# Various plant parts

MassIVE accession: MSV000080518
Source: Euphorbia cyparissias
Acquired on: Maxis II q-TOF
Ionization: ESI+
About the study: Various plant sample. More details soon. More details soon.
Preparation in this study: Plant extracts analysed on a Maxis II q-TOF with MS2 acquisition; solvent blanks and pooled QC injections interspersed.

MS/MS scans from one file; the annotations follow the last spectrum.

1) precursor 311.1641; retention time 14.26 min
top [above 70% of base peak]: 237.1269 [C17H17O+ (C3H6O2 lost)]. high [30-70%]: 223.1090 [C16H15O+ (C4H8O2 lost)] 283.1662 [C19H23O2+ (CO lost)] 311.1628 [C20H23O3+ (precursor)]. mid [10-30%]: 195.1201 209.0941 [C15H13O+] 209.1339 [C16H17+] 236.1184 238.1381 293.1555 [C20H21O2+ (H2O lost)].
2) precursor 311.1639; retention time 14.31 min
top [above 70% of base peak]: 237.1285 [C17H17O+ (C3H6O2 lost)]. high [30-70%]: 223.1097 [C16H15O+ (C4H8O2 lost)] 265.1559 [C19H21O+ (CH2O2 lost)] 311.1637 [C20H23O3+ (precursor)]. mid [10-30%]: 195.1208 209.1372 224.1161 225.1264 [C16H17O+ (C4H6O2 lost)] 283.1690 [C19H23O2+ (CO lost)] 293.1490.
3) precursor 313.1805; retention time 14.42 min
top [above 70% of base peak]: 239.1400 [C17H19O+ (C3H6O2 lost)]. high [30-70%]: 159.0793 [C11H11O+] 225.1260 [C16H17O+ (C4H8O2 lost)] 253.1214 [C17H17O2+ (C3H8O lost)] 295.1709 [C20H23O2+ (H2O lost)]. mid [10-30%]: 121.0609 143.0851 [C11H11+] 173.1351 187.1080 249.1628 [C19H21+ (CH2O2 + H2O lost)].
4) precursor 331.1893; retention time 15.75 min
top [above 70% of base peak]: 145.1024 [C11H13+] 173.0975 [C12H13O+]. high [30-70%]: 133.1001 [C10H13+] 147.0802 [C10H11O+] 157.1019 [C12H13+] 159.0806 [C11H11O+] 197.1319 [C15H17+] 217.1174. mid [10-30%]: 87.0423 [C4H7O2+] 129.0729.
5) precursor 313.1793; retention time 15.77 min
top [above 70% of base peak]: 239.1414 [C17H19O+ (C3H6O2 lost)]. high [30-70%]: 157.1012 [C12H13+] 159.0785 [C11H11O+] 187.1097 [C13H15O+] 225.1261 [C16H17O+ (C4H8O2 lost)] 237.1304 253.1228 [C17H17O2+ (C3H8O lost)]. mid [10-30%]: 173.0972 [C12H13O+] 225.1541 313.1809 [C20H25O3+ (precursor)].

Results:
1 (311.1641): Ion formula C20H23O3+; adduct and structure open. Confidence 0.98.
2 (311.1639): Ion formula C20H23O3+; adduct and structure open. Confidence 0.99.
3 (313.1805): Ion formula C20H25O3+; adduct and structure open.
4 (331.1893): Ion formula C20H27O4+; adduct and structure open.
5 (313.1793): Ion formula C20H25O3+; adduct and structure open. Confidence 0.99.
Candidates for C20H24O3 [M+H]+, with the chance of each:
  trenbolone acetate, CC(=O)OC1CCC2C3CCC4=CC(=O)CCC4=C3C=CC12C (10%)
  none of these (90%)
